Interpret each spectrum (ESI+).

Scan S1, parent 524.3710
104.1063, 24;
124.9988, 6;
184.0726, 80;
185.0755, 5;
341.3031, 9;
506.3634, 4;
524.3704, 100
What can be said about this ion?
Fragment formulas: 341.3031 C21H41O3+, 184.0726 C5H15NO4P+, 104.1063 C5H14NO+. LPC 18:0, C26H54NO7P, [M+H]+; lysophosphatidylcholine by its class-specific fragments. It comes off at 504 s.

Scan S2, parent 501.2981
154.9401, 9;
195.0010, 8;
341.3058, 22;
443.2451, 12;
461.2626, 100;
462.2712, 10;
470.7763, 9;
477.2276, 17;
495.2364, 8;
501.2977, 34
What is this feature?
Unknown. It comes off at 504 s.

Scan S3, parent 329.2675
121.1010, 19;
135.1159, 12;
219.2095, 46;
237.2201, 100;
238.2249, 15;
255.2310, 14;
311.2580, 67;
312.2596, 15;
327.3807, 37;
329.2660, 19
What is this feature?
Main product ions: 311.2580 C19H35O3+, 255.2310 C16H31O2+, 237.2201 C16H29O+, 219.2095 C16H27+, 135.1159 C10H15+, 121.1010 C9H13+. Composition C19H37O4+; not identified further. Confidence 1.00. It comes off at 520 s.

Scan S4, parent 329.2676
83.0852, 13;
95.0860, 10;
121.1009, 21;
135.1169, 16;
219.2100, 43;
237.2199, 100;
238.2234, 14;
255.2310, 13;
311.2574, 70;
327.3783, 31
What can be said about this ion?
Main product ions: 311.2574 C19H35O3+, 237.2199 C16H29O+, 219.2100 C16H27+, 121.1009 C9H13+. Composition C19H37O4+; not identified further. Confidence 1.00. It comes off at 521 s.

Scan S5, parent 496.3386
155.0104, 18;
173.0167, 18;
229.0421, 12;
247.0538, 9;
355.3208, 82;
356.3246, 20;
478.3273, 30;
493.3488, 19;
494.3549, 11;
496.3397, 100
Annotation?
Fragments: 478.3273 C24H49NO6P+, 355.3208 C22H43O3+. Fragments are those of a lysophosphatidylethanolamine. Mass fits LPE 19:0, C24H50NO7P, as [M+H]+. It comes off at 530 s.

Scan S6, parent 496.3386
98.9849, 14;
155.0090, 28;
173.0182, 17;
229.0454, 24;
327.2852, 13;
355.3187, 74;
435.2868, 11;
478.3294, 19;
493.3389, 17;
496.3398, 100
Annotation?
Fragment formulas: 478.3294 C24H49NO6P+, 355.3187 C22H43O3+, 327.2852 C20H39O3+, 229.0454 C6H14O7P+, 155.0090 C3H8O5P+, 98.9849 H4O4P+. Composition C24H51NO7P+; not identified further. Confidence 1.00. It comes off at 531 s.

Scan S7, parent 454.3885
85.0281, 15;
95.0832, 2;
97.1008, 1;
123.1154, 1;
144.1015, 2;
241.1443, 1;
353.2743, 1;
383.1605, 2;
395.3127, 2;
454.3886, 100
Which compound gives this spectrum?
Fragment formulas: 395.3127 C24H43O4+, 144.1015 C7H14NO2+, 85.0281 C4H5O2+. CAR 20:1, C27H51NO4, [M+H]+; acylcarnitine by its class-specific fragments. It comes off at 534 s.

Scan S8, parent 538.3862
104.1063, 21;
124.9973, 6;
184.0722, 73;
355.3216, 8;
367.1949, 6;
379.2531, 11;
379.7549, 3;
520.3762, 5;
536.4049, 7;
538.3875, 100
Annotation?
Fragment formulas: 520.3762 C27H55NO6P+, 355.3216 C22H43O3+, 184.0722 C5H15NO4P+, 104.1063 C5H14NO+. Level 3: LPC 19:0 | C27H56NO7P | [M+H]+. It comes off at 534 s.

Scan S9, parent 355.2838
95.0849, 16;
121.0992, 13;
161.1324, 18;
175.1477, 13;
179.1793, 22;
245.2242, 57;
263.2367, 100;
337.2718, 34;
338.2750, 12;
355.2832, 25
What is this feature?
Main product ions: 263.2367 C18H31O+, 245.2242 C18H29+. C21H38O4, [M+H]+: MG 18:2 or an isomer (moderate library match). It comes off at 538 s.

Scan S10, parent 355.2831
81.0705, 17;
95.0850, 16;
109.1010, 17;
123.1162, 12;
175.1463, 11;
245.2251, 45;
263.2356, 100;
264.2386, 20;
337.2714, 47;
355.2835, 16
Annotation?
Fragments: 337.2714 C21H37O3+, 263.2356 C18H31O+, 245.2251 C18H29+, 81.0705 C6H9+. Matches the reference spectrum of MG 18:2: C21H38O4, ion [M+H]+. It comes off at 539 s.

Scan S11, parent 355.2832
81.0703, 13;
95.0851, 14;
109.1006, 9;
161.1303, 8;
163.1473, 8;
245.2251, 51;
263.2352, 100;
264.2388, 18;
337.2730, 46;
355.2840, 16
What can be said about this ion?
Losses: H2O (water) to 337.2730. C21H38O4, seen as [M+H]+: MG 18:2. It comes off at 540 s.

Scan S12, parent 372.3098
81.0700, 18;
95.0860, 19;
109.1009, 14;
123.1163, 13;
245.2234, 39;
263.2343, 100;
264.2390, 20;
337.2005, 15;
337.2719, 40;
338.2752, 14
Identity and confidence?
Fragment formulas: 337.2719 C21H37O3+, 263.2343 C18H31O+, 245.2234 C18H29+. Tentative: MG 18:2 (C21H38O4, [M+NH4]+). It comes off at 540 s.

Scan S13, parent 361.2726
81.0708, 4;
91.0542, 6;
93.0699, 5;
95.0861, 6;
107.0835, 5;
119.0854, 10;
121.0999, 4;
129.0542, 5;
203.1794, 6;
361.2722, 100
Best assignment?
Fragments: 203.1794 C15H23+, 119.0854 C9H11+. Composition C23H37O3+; not identified further. Confidence 1.00. It comes off at 540 s.

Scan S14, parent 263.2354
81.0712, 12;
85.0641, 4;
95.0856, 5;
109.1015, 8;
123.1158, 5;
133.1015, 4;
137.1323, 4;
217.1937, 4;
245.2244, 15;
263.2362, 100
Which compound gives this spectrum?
Fragments: 245.2244 C18H29+, 133.1015 C10H13+, 123.1158 C9H15+, 109.1015 C8H13+, 95.0856 C7H11+, 85.0641 C5H9O+. Composition C18H31O+; not identified further. Likely class: Fatty Acyls. May be an in-source fragment. Confidence 1.00. It comes off at 541 s.

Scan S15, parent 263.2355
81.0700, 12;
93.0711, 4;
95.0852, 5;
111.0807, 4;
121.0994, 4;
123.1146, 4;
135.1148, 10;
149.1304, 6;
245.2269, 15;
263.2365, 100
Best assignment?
Fragments: 245.2269 C18H29+, 81.0700 C6H9+. Composition C18H31O+; not identified further. May be an in-source fragment. Confidence 1.00. It comes off at 542 s.

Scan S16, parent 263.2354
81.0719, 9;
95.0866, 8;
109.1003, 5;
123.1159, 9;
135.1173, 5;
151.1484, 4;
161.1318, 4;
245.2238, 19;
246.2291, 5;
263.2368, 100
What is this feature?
Fragment formulas: 245.2238 C18H29+, 123.1159 C9H15+, 95.0866 C7H11+. Composition C18H31O+; not identified further. Likely class: Fatty Acyls. May be an in-source fragment. Confidence 1.00. It comes off at 543 s.

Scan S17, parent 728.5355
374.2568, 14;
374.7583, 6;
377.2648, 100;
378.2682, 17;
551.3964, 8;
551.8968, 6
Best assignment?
No annotation. It comes off at 550 s.

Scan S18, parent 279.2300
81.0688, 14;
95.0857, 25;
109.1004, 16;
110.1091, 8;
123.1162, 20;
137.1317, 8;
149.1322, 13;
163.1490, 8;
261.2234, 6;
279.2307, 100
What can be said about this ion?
Composition C18H31O2+; not identified further. Confidence 0.98. It comes off at 554 s.

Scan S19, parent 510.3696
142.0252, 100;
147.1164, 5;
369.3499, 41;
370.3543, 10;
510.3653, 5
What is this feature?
The precursor loses C2H8NO4P (phosphoethanolamine) to 369.3499. C29H52NO4P, [M+H]+: CC(C)CCCC(C)C1CCC2C3CC=C4CC(OP(=O)(O)OCCN)CCC4(C)C3CCC12C or an isomer (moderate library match). It comes off at 555 s.

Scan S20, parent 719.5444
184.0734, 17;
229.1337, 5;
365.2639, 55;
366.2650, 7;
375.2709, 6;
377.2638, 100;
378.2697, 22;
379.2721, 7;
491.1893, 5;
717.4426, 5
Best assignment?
No annotation. It comes off at 560 s.

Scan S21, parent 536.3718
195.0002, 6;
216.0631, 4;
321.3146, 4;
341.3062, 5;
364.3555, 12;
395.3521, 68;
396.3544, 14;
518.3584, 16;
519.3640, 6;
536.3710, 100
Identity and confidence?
Main product ions: 518.3584 C27H53NO6P+, 395.3521 C25H47O3+. Lipid: LPE 22:1 (C27H54NO7P, [M+H]+). It comes off at 565 s.

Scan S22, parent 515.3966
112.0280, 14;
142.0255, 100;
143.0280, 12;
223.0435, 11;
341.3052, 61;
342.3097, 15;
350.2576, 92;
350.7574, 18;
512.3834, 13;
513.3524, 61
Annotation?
Unknown. It comes off at 570 s.

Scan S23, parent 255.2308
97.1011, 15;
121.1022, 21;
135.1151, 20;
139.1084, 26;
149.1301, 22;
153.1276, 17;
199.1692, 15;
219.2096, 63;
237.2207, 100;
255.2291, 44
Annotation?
Fragment formulas: 237.2207 C16H29O+, 219.2096 C16H27+. Composition C16H31O2+; not identified further. Confidence 1.00. It comes off at 570 s.

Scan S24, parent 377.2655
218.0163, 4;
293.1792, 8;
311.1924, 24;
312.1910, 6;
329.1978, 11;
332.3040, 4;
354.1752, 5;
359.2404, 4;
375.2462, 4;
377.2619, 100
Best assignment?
No confident match or formula. It comes off at 573 s.

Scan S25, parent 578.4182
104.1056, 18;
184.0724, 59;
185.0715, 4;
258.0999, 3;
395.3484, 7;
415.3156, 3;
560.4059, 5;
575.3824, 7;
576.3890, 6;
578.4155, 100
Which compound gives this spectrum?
Assigned ions: 184.0724 C5H15NO4P+, 104.1056 C5H14NO+. lysophosphatidylcholine; LPC 22:1; C30H60NO7P; [M+H]+. It comes off at 574 s.

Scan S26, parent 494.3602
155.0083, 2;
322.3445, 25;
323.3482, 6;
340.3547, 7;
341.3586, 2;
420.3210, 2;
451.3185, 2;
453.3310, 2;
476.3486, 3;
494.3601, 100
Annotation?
Fragment formulas: 476.3486 C25H51NO5P+, 420.3210 C22H47NO4P+, 340.3547 C22H46NO+, 322.3445 C22H44N+. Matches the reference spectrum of LPE O-20:1: C25H52NO6P, ion [M+H]+. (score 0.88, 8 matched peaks). It comes off at 574 s.

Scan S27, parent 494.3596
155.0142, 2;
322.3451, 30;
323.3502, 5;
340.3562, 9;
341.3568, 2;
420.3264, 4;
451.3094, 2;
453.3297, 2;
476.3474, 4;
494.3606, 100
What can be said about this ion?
Main product ions: 476.3474 C25H51NO5P+, 340.3562 C22H46NO+, 322.3451 C22H44N+. [M+H]+ of LPE O-20:1, C25H52NO6P. Confidence 0.93. It comes off at 577 s.

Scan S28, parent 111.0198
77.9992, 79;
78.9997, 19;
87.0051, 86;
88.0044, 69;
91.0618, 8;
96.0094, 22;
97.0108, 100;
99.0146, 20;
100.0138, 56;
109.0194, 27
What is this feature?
No annotation. It comes off at 578 s.

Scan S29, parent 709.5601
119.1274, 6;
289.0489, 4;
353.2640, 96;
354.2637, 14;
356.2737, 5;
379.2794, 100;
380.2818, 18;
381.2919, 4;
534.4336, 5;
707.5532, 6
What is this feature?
Unknown. It comes off at 579 s.

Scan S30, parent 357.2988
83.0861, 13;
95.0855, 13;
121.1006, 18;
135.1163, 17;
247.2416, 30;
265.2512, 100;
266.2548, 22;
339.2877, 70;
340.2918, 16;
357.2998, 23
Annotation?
Lipid MG 18:1 (C21H40O4, [M+H]+), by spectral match. It comes off at 580 s.

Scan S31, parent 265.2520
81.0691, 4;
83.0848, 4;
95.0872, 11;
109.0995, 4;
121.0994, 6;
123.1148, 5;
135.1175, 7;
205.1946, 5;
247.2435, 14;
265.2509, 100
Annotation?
Fragment formulas: 247.2435 C18H31+, 205.1946 C15H25+, 135.1175 C10H15+, 123.1148 C9H15+, 121.0994 C9H13+, 83.0848 C6H11+. Composition C18H33O+; not identified further. Likely class: Fatty Acyls. May be an in-source fragment. Confidence 1.00. It comes off at 581 s.

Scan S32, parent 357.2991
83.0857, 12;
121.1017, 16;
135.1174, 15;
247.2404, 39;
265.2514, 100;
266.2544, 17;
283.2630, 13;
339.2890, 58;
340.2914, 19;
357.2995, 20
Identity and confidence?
The precursor loses H2O (water) to 339.2890. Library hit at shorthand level: MG 18:1 | C21H40O4 | [M+H]+. It comes off at 581 s.

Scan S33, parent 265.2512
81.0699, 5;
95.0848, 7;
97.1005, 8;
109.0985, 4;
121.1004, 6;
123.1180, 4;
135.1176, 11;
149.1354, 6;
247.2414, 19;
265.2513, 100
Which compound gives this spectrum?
Fragment formulas: 247.2414 C18H31+, 135.1176 C10H15+, 97.1005 C7H13+, 95.0848 C7H11+. Composition C18H33O+; not identified further. May be an in-source fragment. Confidence 1.00. It comes off at 581 s.

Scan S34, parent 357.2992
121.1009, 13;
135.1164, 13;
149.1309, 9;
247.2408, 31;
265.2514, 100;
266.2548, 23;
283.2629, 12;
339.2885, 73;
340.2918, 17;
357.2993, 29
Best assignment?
Losses: H2O (water) to 339.2885, C3H6O2 (methyl acetate or propionic acid) to 283.2629. [M+H]+ of MG 18:1, C21H40O4; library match, given at the level the spectrum supports. It comes off at 582 s.

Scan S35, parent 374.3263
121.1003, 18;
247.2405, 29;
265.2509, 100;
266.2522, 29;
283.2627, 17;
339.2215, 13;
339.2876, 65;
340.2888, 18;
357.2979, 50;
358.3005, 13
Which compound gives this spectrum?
Fragment formulas: 339.2876 C21H39O3+, 265.2509 C18H33O+. [M+NH4]+ of MG 18:1, C21H40O4. Confidence 0.92. It comes off at 582 s.

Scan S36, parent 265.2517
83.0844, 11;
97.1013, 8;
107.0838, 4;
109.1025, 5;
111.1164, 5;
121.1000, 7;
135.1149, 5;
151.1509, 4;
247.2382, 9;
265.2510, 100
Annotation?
Peaks explained: 97.1013 C7H13+, 83.0844 C6H11+. Composition C18H33O+; not identified further. May be an in-source fragment. Confidence 1.00. It comes off at 582 s.

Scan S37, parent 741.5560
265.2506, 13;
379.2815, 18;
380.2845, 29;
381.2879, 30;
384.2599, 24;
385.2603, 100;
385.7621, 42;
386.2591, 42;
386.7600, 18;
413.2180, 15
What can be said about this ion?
No confident match or formula. It comes off at 584 s.

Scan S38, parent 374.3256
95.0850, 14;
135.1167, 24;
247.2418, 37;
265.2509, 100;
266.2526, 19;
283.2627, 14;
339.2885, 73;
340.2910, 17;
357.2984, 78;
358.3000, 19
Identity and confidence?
Fragment formulas: 357.2984 C21H41O4+, 339.2885 C21H39O3+, 283.2627 C18H35O2+, 265.2509 C18H33O+, 247.2418 C18H31+, 135.1167 C10H15+. [M+NH4]+ of MG 18:1, C21H40O4. Confidence 0.93. It comes off at 588 s.

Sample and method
Species: Mus musculus
Instrument: maXis
Material: feces
Method: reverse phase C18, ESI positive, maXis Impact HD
Time: 6 months
Antibiotics: none
Genotype: wild type
Strain: C57Bl/6
Extract: ethanol-water (9:1)
Treatment: high-fat diet
Health: NASH, obesity
Dataset: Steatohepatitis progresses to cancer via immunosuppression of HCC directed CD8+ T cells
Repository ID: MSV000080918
